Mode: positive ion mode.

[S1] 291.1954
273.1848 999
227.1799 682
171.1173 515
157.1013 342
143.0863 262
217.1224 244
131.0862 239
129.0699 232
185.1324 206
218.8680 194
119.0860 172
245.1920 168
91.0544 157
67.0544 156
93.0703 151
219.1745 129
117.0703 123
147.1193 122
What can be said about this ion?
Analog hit: 12,15-dihydroxy-7-methyl-8-oxabicyclo[11.3.0]hexadeca-2,10-dien-9-one | CC1CCCC=CC2CC(O)CC2C(O)C=CC(=O)O1 | [M+H-H2O]+ | delta +28.0313 | +C2H4. (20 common, 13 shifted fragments) Ion formula C18H27O3+. The scaffold is a hypothesis. It comes off at 11.9 min. Energy setting: 32.
Peak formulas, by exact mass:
  67.0544 C5H7+
  91.0544 C7H7+
  93.0703 C7H9+
  117.0703 C9H9+
  119.0860 C9H11+
  129.0699 C10H9+
  131.0862 C10H11+
  143.0863 C11H11+
  157.1013 C12H13+
  171.1173 C13H15+
  185.1324 C14H17+
  217.1224 C14H17O2+ loss of C4H10O
  227.1799 C17H23+ loss of CH2O2 + H2O
  273.1848 C18H25O2+ loss of H2O

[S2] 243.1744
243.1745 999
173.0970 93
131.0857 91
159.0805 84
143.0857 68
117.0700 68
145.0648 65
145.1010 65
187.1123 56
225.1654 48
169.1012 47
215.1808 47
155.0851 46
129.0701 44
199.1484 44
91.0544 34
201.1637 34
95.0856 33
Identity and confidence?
The ion is C17H23O+. Estimated probability 1.00. It comes off at 12.0 min. Energy setting: 32.
Peak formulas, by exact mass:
  91.0544 C7H7+
  95.0856 C7H11+
  117.0700 C9H9+
  129.0701 C10H9+
  131.0857 C10H11+
  143.0857 C11H11+
  145.0648 C10H9O+ loss of C7H14
  145.1010 C11H13+ loss of C6H10O
  155.0851 C12H11+ loss of C5H12O
  159.0805 C11H11O+ loss of C6H12
  169.1012 C13H13+ loss of C4H10O
  173.0970 C12H13O+ loss of C5H10
  187.1123 C13H15O+ loss of C4H8
  199.1484 C15H19+ loss of C2H4O
  201.1637 C15H21+ loss of C2H2O
  243.1745 C17H23O+ precursor

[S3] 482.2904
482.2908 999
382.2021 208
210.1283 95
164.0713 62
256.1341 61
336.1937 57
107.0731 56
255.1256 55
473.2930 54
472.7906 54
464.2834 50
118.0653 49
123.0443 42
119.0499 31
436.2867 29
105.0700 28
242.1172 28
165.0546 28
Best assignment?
The ion is C29H40NO5+. Estimated probability 0.98. It comes off at 12.0 min. Energy setting: 32.
Peak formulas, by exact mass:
  105.0700 C8H9+
  107.0731 C7H9N+•
  118.0653 C8H8N+
  119.0499 C8H7O+
  123.0443 C7H7O2+
  164.0713 C9H10NO2+
  165.0546 C9H9O3+
  210.1283 C15H16N+
  242.1172 C15H16NO2+
  255.1256 C16H17NO2+•
  256.1341 C16H18NO2+
  336.1937 C19H28O5+•
  382.2021 C23H28NO4+
  436.2867 C28H38NO3+ loss of CH2O2
  482.2908 C29H40NO5+ precursor

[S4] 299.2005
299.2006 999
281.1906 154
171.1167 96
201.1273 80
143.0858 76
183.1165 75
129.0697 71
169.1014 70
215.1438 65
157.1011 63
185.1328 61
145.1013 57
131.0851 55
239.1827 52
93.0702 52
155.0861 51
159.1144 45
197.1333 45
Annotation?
The ion is C20H27O2+. Estimated probability 1.00. It comes off at 11.9 min. Energy setting: 32.
Peak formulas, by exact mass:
  93.0702 C7H9+
  129.0697 C10H9+
  131.0851 C10H11+
  143.0858 C11H11+
  145.1013 C11H13+
  155.0861 C12H11+
  157.1011 C12H13+
  169.1014 C13H13+
  171.1167 C13H15+
  183.1165 C14H15+
  185.1328 C14H17+
  197.1333 C15H17+
  201.1273 C14H17O+ loss of C6H10O
  215.1438 C15H19O+ loss of C5H8O
  281.1906 C20H25O+ loss of H2O
  299.2006 C20H27O2+ precursor

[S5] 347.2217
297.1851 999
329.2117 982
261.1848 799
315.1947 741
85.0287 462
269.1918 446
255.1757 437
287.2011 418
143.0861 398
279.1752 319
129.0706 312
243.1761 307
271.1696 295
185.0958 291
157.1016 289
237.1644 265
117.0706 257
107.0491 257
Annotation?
The ion is C21H31O4+. Estimated probability 1.00. It comes off at 11.9 min. Energy setting: 32.
Peak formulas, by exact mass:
  85.0287 C4H5O2+
  107.0491 C7H7O+
  117.0706 C9H9+
  129.0706 C10H9+
  143.0861 C11H11+
  157.1016 C12H13+
  185.0958 C13H13O+
  237.1644 C18H21+
  261.1848 C17H25O2+ loss of C4H6O2
  271.1696 C18H23O2+ loss of C3H8O2
  279.1752 C20H23O+ loss of CH8O3
  287.2011 C19H27O2+ loss of C2H4O2
  297.1851 C20H25O2+ loss of CH6O2
  329.2117 C21H29O3+ loss of H2O

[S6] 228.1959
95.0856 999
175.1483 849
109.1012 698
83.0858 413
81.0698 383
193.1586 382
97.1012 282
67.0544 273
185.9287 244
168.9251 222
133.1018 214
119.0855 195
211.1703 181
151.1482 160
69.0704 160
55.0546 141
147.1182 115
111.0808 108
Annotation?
The ion is C13H26NO2+. Estimated probability 1.00. It comes off at 12.0 min. Energy setting: 32.
Peak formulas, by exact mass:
  55.0546 C4H7+
  67.0544 C5H7+
  69.0704 C5H9+
  81.0698 C6H9+
  83.0858 C6H11+
  95.0856 C7H11+
  97.1012 C7H13+
  109.1012 C8H13+
  111.0808 C7H11O+
  119.0855 C9H11+
  133.1018 C10H13+ loss of C3H13NO2
  151.1482 C11H19+ loss of C2H7NO2
  175.1483 C13H19+ loss of 2 H2O + NH3
  193.1586 C13H21O+ loss of H2O + NH3
  211.1703 C13H23O2+ loss of NH3

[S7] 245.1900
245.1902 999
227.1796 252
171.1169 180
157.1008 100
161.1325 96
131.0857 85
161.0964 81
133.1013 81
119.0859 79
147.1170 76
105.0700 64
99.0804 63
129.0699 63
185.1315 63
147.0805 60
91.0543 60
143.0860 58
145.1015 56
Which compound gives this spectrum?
The ion is C17H25O+. Estimated probability 1.00. It comes off at 12.0 min. Energy setting: 32.
Peak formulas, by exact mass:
  91.0543 C7H7+
  99.0804 C6H11O+
  105.0700 C8H9+
  119.0859 C9H11+
  129.0699 C10H9+
  131.0857 C10H11+
  133.1013 C10H13+
  143.0860 C11H11+
  145.1015 C11H13+
  147.0805 C10H11O+ loss of C7H14
  147.1170 C11H15+ loss of C6H10O
  157.1008 C12H13+ loss of C5H12O
  161.0964 C11H13O+ loss of C6H12
  161.1325 C12H17+ loss of C5H8O
  171.1169 C13H15+ loss of C4H10O
  227.1796 C17H23+ loss of H2O
  245.1902 C17H25O+ precursor

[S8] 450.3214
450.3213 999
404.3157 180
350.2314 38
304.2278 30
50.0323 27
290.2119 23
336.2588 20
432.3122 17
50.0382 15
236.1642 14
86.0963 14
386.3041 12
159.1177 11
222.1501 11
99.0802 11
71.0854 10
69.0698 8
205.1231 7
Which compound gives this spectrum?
The ion is C26H44NO5+. Estimated probability 0.98. It comes off at 11.9 min. Energy setting: 32.
Peak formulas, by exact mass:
  69.0698 C5H9+
  71.0854 C5H11+
  86.0963 C5H12N+
  99.0802 C6H11O+
  159.1177 C12H15+
  236.1642 C14H22NO2+
  290.2119 C18H28NO2+
  304.2278 C19H30NO2+
  404.3157 C25H42NO3+ loss of CH2O2
  432.3122 C26H42NO4+ loss of H2O
  450.3213 C26H44NO5+ precursor

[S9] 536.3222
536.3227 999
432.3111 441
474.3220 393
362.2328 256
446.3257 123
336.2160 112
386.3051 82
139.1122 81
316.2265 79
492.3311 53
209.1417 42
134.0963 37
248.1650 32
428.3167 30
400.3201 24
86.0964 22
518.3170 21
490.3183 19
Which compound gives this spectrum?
Tentative composition C29H46NO8+. This ion alone may not settle the call. Estimated probability 0.66. It comes off at 12.0 min. Energy setting: 32.
Peak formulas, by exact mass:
  86.0964 C5H12N+
  134.0963 C9H12N+
  139.1122 C9H15O+
  248.1650 C15H22NO2+
  316.2265 C20H30NO2+
  362.2328 C21H32NO4+
  386.3051 C25H40NO2+
  400.3201 C26H42NO2+
  428.3167 C27H42NO3+
  432.3111 C26H42NO4+
  446.3257 C27H44NO4+ loss of C2H2O4
  474.3220 C28H44NO5+ loss of CH2O3
  490.3183 C28H44NO6+ loss of CH2O2
  492.3311 C28H46NO6+ loss of CO2
  536.3227 C29H46NO8+ precursor

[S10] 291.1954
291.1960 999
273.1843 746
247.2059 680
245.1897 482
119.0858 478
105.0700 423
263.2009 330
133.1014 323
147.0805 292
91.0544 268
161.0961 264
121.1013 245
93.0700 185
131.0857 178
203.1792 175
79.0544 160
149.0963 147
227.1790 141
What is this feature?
The ion is C18H27O3+. Estimated probability 1.00. It comes off at 12.0 min. Energy setting: 32.
Peak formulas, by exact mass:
  79.0544 C6H7+
  91.0544 C7H7+
  93.0700 C7H9+
  105.0700 C8H9+
  119.0858 C9H11+
  121.1013 C9H13+
  131.0857 C10H11+
  133.1014 C10H13+
  147.0805 C10H11O+
  149.0963 C10H13O+
  161.0961 C11H13O+
  203.1792 C15H23+ loss of C3H4O3
  227.1790 C17H23+ loss of CH2O2 + H2O
  245.1897 C17H25O+ loss of CH2O2
  247.2059 C17H27O+ loss of CO2
  263.2009 C17H27O2+ loss of CO
  273.1843 C18H25O2+ loss of H2O
  291.1960 C18H27O3+ precursor

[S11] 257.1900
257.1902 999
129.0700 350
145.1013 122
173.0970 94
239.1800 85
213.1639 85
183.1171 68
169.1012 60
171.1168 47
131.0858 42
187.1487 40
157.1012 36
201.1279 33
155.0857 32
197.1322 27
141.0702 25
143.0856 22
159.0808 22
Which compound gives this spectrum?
The ion is C18H25O+. Estimated probability 1.00. It comes off at 12.0 min. Energy setting: 32.
Peak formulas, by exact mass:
  129.0700 C10H9+
  131.0858 C10H11+
  141.0702 C11H9+
  143.0856 C11H11+
  145.1013 C11H13+
  155.0857 C12H11+
  157.1012 C12H13+
  159.0808 C11H11O+ loss of C7H14
  169.1012 C13H13+ loss of C5H12O
  171.1168 C13H15+ loss of C5H10O
  173.0970 C12H13O+ loss of C6H12
  183.1171 C14H15+ loss of C4H10O
  187.1487 C14H19+ loss of C4H6O
  197.1322 C15H17+ loss of C3H8O
  201.1279 C14H17O+ loss of C4H8
  213.1639 C16H21+ loss of C2H4O
  239.1800 C18H23+ loss of H2O
  257.1902 C18H25O+ precursor

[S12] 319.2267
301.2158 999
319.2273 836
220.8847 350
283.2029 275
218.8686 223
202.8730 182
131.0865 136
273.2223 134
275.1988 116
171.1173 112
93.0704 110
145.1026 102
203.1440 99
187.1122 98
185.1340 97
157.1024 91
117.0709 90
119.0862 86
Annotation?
The ion is C20H31O3+. Estimated probability 1.00. It comes off at 12.0 min. Energy setting: 32.
Peak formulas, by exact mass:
  93.0704 C7H9+
  117.0709 C9H9+
  119.0862 C9H11+
  131.0865 C10H11+
  171.1173 C13H15+
  187.1122 C13H15O+
  203.1440 C14H19O+
  273.2223 C19H29O+ loss of CH2O2
  301.2158 C20H29O2+ loss of H2O
  319.2273 C20H31O3+ precursor
Chance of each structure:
  PGB1, CCCCCC(O)C=CC1=C(CCCCCCC(=O)O)C(=O)CC1 as [M+H-H2O]+: 0.46
  alprostadil, CCCCCC(O)C=CC1C(O)CC(=O)C1CCCCCCC(=O)O as [M+H-2H2O]+: 0.12
  CCCCCC(O)C=CC1=C(CCCCCCC(=O)O)CCC1=O as [M+H-H2O]+: 0.10
  CCCCCC1C(=O)C=CC1C=CC(O)CCCCCCC(=O)O as [M+H-H2O]+: 0.04
  CCCCCC1=C(C=CC(O)CCCCCCC(=O)O)C(=O)CC1 as [M+H-H2O]+: 0.03
  other: 0.25

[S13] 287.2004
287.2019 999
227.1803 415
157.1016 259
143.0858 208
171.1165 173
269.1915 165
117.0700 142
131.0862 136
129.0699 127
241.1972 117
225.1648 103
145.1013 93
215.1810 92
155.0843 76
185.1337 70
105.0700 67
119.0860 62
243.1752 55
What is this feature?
The ion is C19H27O2+. Estimated probability 1.00. It comes off at 12.0 min. Energy setting: 32.
Peak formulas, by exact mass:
  105.0700 C8H9+
  117.0700 C9H9+
  119.0860 C9H11+
  129.0699 C10H9+
  131.0862 C10H11+
  143.0858 C11H11+
  145.1013 C11H13+
  157.1016 C12H13+
  171.1165 C13H15+
  185.1337 C14H17+
  225.1648 C17H21+ loss of C2H6O2
  227.1803 C17H23+ loss of C2H4O2
  243.1752 C17H23O+ loss of C2H4O
  287.2019 C19H27O2+ precursor

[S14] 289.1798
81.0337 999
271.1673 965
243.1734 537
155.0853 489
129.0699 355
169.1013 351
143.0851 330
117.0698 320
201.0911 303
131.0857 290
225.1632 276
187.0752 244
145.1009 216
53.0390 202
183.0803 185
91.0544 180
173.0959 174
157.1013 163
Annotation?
The ion is C18H25O3+. Estimated probability 0.90. It comes off at 12.0 min. Energy setting: 32.
Peak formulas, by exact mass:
  53.0390 C4H5+
  81.0337 C5H5O+
  91.0544 C7H7+
  117.0698 C9H9+
  129.0699 C10H9+
  131.0857 C10H11+
  143.0851 C11H11+
  145.1009 C11H13+
  155.0853 C12H11+
  157.1013 C12H13+
  169.1013 C13H13+
  173.0959 C12H13O+
  187.0752 C12H11O2+
  201.0911 C13H13O2+ loss of C5H12O
  225.1632 C17H21+ loss of CH2O2 + H2O

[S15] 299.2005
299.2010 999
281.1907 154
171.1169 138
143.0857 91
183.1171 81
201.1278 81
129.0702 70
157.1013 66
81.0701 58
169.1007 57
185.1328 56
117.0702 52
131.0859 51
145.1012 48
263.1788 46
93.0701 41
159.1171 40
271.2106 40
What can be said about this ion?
The ion is C20H27O2+. Estimated probability 1.00. It comes off at 11.8 min. Energy setting: 32.
Peak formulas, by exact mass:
  81.0701 C6H9+
  93.0701 C7H9+
  117.0702 C9H9+
  129.0702 C10H9+
  131.0859 C10H11+
  143.0857 C11H11+
  145.1012 C11H13+
  157.1013 C12H13+
  159.1171 C12H15+
  169.1007 C13H13+
  171.1169 C13H15+
  183.1171 C14H15+
  185.1328 C14H17+
  201.1278 C14H17O+ loss of C6H10O
  263.1788 C20H23+ loss of 2 H2O
  281.1907 C20H25O+ loss of H2O
  299.2010 C20H27O2+ precursor

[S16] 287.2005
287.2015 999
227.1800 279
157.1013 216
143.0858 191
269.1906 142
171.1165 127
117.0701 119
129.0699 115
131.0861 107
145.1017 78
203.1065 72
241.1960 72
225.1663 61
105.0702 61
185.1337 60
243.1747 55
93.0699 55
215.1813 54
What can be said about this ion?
The ion is C19H27O2+. Estimated probability 1.00. It comes off at 11.9 min. Energy setting: 32.
Peak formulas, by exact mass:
  93.0699 C7H9+
  105.0702 C8H9+
  117.0701 C9H9+
  129.0699 C10H9+
  131.0861 C10H11+
  143.0858 C11H11+
  145.1017 C11H13+
  157.1013 C12H13+
  171.1165 C13H15+
  185.1337 C14H17+
  203.1065 C13H15O2+ loss of C6H12
  227.1800 C17H23+ loss of C2H4O2
  241.1960 C18H25+ loss of CH2O2
  243.1747 C17H23O+ loss of C2H4O
  269.1906 C19H25O+ loss of H2O
  287.2015 C19H27O2+ precursor

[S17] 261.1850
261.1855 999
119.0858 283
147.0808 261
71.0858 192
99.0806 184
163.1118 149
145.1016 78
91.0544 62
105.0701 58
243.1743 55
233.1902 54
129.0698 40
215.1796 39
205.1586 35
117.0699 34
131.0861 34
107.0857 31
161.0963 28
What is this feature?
The ion is C17H25O2+. Estimated probability 0.99. It comes off at 11.9 min. Energy setting: 32.
Peak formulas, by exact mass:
  71.0858 C5H11+
  91.0544 C7H7+
  99.0806 C6H11O+
  105.0701 C8H9+
  107.0857 C8H11+
  117.0699 C9H9+
  119.0858 C9H11+
  129.0698 C10H9+
  131.0861 C10H11+
  145.1016 C11H13+
  147.0808 C10H11O+
  161.0963 C11H13O+
  163.1118 C11H15O+ loss of C6H10O
  205.1586 C14H21O+ loss of C3H4O
  215.1796 C16H23+ loss of CH2O2
  233.1902 C16H25O+ loss of CO
  243.1743 C17H23O+ loss of H2O
  261.1855 C17H25O2+ precursor

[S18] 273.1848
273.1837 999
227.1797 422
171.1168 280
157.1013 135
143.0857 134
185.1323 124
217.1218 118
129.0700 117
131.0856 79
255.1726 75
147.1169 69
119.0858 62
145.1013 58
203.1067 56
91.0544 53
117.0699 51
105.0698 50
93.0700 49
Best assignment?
The ion is C18H25O2+. Estimated probability 1.00. It comes off at 11.9 min. Energy setting: 32.
Peak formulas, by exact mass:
  91.0544 C7H7+
  93.0700 C7H9+
  105.0698 C8H9+
  117.0699 C9H9+
  119.0858 C9H11+
  129.0700 C10H9+
  131.0856 C10H11+
  143.0857 C11H11+
  145.1013 C11H13+
  147.1169 C11H15+
  157.1013 C12H13+
  171.1168 C13H15+
  185.1323 C14H17+ loss of C4H8O2
  203.1067 C13H15O2+ loss of C5H10
  217.1218 C14H17O2+ loss of C4H8
  227.1797 C17H23+ loss of CH2O2
  273.1837 C18H25O2+ precursor

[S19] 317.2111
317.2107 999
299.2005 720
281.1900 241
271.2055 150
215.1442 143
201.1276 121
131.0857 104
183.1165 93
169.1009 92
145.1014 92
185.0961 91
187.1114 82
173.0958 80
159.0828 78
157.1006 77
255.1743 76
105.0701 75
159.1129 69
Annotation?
The ion is C20H29O3+. Estimated probability 1.00. It comes off at 12.0 min. Energy setting: 32.
Peak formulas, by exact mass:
  105.0701 C8H9+
  131.0857 C10H11+
  145.1014 C11H13+
  157.1006 C12H13+
  169.1009 C13H13+
  173.0958 C12H13O+
  183.1165 C14H15+
  185.0961 C13H13O+
  187.1114 C13H15O+
  201.1276 C14H17O+
  215.1442 C15H19O+
  255.1743 C18H23O+ loss of C2H6O2
  271.2055 C19H27O+ loss of CH2O2
  281.1900 C20H25O+ loss of 2 H2O
  299.2005 C20H27O2+ loss of H2O
  317.2107 C20H29O3+ precursor

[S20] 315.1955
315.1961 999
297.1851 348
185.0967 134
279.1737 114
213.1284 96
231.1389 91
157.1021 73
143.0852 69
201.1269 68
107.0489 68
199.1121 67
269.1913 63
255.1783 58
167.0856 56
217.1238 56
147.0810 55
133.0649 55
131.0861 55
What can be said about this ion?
The ion is C20H27O3+. Estimated probability 1.00. It comes off at 11.9 min. Energy setting: 32.
Peak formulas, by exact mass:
  107.0489 C7H7O+
  131.0861 C10H11+
  133.0649 C9H9O+
  143.0852 C11H11+
  147.0810 C10H11O+
  157.1021 C12H13+
  167.0856 C13H11+
  185.0967 C13H13O+
  199.1121 C14H15O+
  201.1269 C14H17O+
  213.1284 C15H17O+
  231.1389 C15H19O2+ loss of C5H8O
  269.1913 C19H25O+ loss of CH2O2
  279.1737 C20H23O+ loss of 2 H2O
  297.1851 C20H25O2+ loss of H2O
  315.1961 C20H27O3+ precursor

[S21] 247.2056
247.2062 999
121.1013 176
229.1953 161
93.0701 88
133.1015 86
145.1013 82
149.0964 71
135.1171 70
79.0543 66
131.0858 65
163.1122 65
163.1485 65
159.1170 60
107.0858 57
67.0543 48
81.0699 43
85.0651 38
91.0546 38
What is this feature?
The ion is C17H27O+. Estimated probability 1.00. It comes off at 12.0 min. Energy setting: 32.
Peak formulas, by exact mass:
  67.0543 C5H7+
  79.0543 C6H7+
  81.0699 C6H9+
  85.0651 C5H9O+
  91.0546 C7H7+
  93.0701 C7H9+
  107.0858 C8H11+
  121.1013 C9H13+
  131.0858 C10H11+
  133.1015 C10H13+
  135.1171 C10H15+
  145.1013 C11H13+
  149.0964 C10H13O+ loss of C7H14
  159.1170 C12H15+ loss of C5H12O
  163.1122 C11H15O+ loss of C6H12
  163.1485 C12H19+ loss of C5H8O
  229.1953 C17H25+ loss of H2O
  247.2062 C17H27O+ precursor

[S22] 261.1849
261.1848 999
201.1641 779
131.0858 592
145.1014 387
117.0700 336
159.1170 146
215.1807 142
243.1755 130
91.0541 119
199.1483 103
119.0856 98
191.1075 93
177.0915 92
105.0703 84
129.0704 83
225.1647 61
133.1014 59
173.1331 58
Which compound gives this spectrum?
The ion is C17H25O2+. Estimated probability 0.99. It comes off at 12.0 min. Energy setting: 32.
Peak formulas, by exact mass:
  91.0541 C7H7+
  105.0703 C8H9+
  117.0700 C9H9+
  119.0856 C9H11+
  129.0704 C10H9+
  131.0858 C10H11+
  133.1014 C10H13+
  145.1014 C11H13+
  159.1170 C12H15+
  173.1331 C13H17+ loss of C4H8O2
  177.0915 C11H13O2+ loss of C6H12
  191.1075 C12H15O2+ loss of C5H10
  199.1483 C15H19+ loss of C2H6O2
  201.1641 C15H21+ loss of C2H4O2
  215.1807 C16H23+ loss of CH2O2
  225.1647 C17H21+ loss of 2 H2O
  243.1755 C17H23O+ loss of H2O
  261.1848 C17H25O2+ precursor

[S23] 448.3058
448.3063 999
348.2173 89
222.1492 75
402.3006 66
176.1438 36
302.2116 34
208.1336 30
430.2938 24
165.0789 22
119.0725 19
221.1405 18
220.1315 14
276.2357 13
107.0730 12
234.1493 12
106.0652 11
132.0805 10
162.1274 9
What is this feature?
The ion is C26H42NO5+. Estimated probability 0.97. It comes off at 11.9 min. Energy setting: 32.
Peak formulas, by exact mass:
  106.0652 C7H8N+
  107.0730 C7H9N+•
  119.0725 C8H9N+•
  132.0805 C9H10N+
  162.1274 C11H16N+
  165.0789 C9H11NO2+•
  176.1438 C12H18N+
  208.1336 C12H18NO2+
  222.1492 C13H20NO2+
  234.1493 C14H20NO2+
  302.2116 C19H28NO2+
  348.2173 C20H30NO4+
  402.3006 C25H40NO3+ loss of CH2O2
  448.3063 C26H42NO5+ precursor

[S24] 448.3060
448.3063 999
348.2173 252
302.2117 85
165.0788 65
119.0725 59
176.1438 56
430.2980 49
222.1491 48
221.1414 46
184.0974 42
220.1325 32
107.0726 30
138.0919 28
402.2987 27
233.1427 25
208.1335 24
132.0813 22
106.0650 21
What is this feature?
The ion is C26H42NO5+. Estimated probability 0.97. It comes off at 11.9 min. Energy setting: 32.
Peak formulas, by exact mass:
  106.0650 C7H8N+
  107.0726 C7H9N+•
  119.0725 C8H9N+•
  132.0813 C9H10N+
  138.0919 C8H12NO+
  165.0788 C9H11NO2+•
  176.1438 C12H18N+
  184.0974 C9H14NO3+
  208.1335 C12H18NO2+
  220.1325 C13H18NO2+
  221.1414 C13H19NO2+•
  222.1491 C13H20NO2+
  302.2117 C19H28NO2+
  348.2173 C20H30NO4+
  448.3063 C26H42NO5+ precursor

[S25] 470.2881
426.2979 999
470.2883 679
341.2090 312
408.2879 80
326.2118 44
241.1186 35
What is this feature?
The ion is C26H41NNaO5+. This ion alone may not settle the call. Estimated probability 0.95. It comes off at 11.9 min. Energy setting: 32.
Peak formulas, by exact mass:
  326.2118 C21H28NO2+
  341.2090 C20H30NaO3+
  408.2879 C25H39NNaO2+ loss of CH2O3
  426.2979 C25H41NNaO3+ loss of CO2
  470.2883 C26H41NNaO5+ precursor

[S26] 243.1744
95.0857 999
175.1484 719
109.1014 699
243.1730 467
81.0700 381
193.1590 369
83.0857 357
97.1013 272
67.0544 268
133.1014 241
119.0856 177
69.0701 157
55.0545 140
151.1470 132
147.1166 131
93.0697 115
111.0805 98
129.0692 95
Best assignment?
The ion is C17H23O+. Estimated probability 0.99. It comes off at 11.9 min. Energy setting: 32.
Peak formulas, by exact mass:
  55.0545 C4H7+
  67.0544 C5H7+
  69.0701 C5H9+
  81.0700 C6H9+
  83.0857 C6H11+
  93.0697 C7H9+
  95.0857 C7H11+
  97.1013 C7H13+
  109.1014 C8H13+
  111.0805 C7H11O+
  119.0856 C9H11+
  129.0692 C10H9+
  133.1014 C10H13+
  147.1166 C11H15+ loss of C6H8O
  175.1484 C13H19+ loss of C4H4O
  193.1590 C13H21O+ loss of C4H2
  243.1730 C17H23O+ precursor

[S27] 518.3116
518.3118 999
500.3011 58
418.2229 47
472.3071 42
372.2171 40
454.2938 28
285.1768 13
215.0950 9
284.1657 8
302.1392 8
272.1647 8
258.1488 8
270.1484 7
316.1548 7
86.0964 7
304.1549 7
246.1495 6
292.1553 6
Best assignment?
Tentative composition C29H44NO7+. Estimated probability 0.81. It comes off at 11.9 min. Energy setting: 32.
Peak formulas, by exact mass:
  86.0964 C5H12N+
  215.0950 C13H13NO2+•
  246.1495 C15H20NO2+
  258.1488 C16H20NO2+
  270.1484 C17H20NO2+
  272.1647 C17H22NO2+
  284.1657 C18H22NO2+
  292.1553 C16H22NO4+
  302.1392 C17H20NO4+
  304.1549 C17H22NO4+
  316.1548 C18H22NO4+
  372.2171 C22H30NO4+
  418.2229 C23H32NO6+
  454.2938 C25H42O7+•
  472.3071 C28H42NO5+ loss of CH2O2
  500.3011 C29H42NO6+ loss of H2O
  518.3118 C29H44NO7+ precursor

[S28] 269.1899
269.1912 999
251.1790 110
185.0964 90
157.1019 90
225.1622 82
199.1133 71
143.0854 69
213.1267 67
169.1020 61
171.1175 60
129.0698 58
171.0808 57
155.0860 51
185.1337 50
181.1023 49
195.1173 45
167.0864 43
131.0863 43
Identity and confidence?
The ion is C19H25O+. Estimated probability 1.00. It comes off at 12.0 min. Energy setting: 32.
Peak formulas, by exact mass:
  129.0698 C10H9+
  131.0863 C10H11+
  143.0854 C11H11+
  155.0860 C12H11+
  157.1019 C12H13+
  167.0864 C13H11+
  169.1020 C13H13+
  171.0808 C12H11O+ loss of C7H14
  171.1175 C13H15+ loss of C6H10O
  181.1023 C14H13+ loss of C5H12O
  185.0964 C13H13O+ loss of C6H12
  195.1173 C15H15+ loss of C4H10O
  213.1267 C15H17O+ loss of C4H8
  251.1790 C19H23+ loss of H2O
  269.1912 C19H25O+ precursor

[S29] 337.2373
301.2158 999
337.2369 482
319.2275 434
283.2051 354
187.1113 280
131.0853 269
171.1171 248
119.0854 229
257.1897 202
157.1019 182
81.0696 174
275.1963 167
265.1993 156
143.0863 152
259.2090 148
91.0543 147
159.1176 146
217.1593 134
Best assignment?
The ion is C20H33O4+. Estimated probability 1.00. It comes off at 11.9 min. Energy setting: 32.
Peak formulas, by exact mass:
  81.0696 C6H9+
  91.0543 C7H7+
  119.0854 C9H11+
  131.0853 C10H11+
  143.0863 C11H11+
  157.1019 C12H13+
  159.1176 C12H15+
  171.1171 C13H15+
  217.1593 C15H21O+
  257.1897 C18H25O+ loss of C2H8O3
  283.2051 C20H27O+ loss of 3 H2O
  301.2158 C20H29O2+ loss of 2 H2O
  319.2275 C20H31O3+ loss of H2O
  337.2369 C20H33O4+ precursor

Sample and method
Organism or sample type: Homo sapiens
Mass spectrometer: Thermo Q Exactive HF-X Orbitrap
Material: seminal plasma
Birth outcome: Live birth
Clinical group: low semen quality
Sample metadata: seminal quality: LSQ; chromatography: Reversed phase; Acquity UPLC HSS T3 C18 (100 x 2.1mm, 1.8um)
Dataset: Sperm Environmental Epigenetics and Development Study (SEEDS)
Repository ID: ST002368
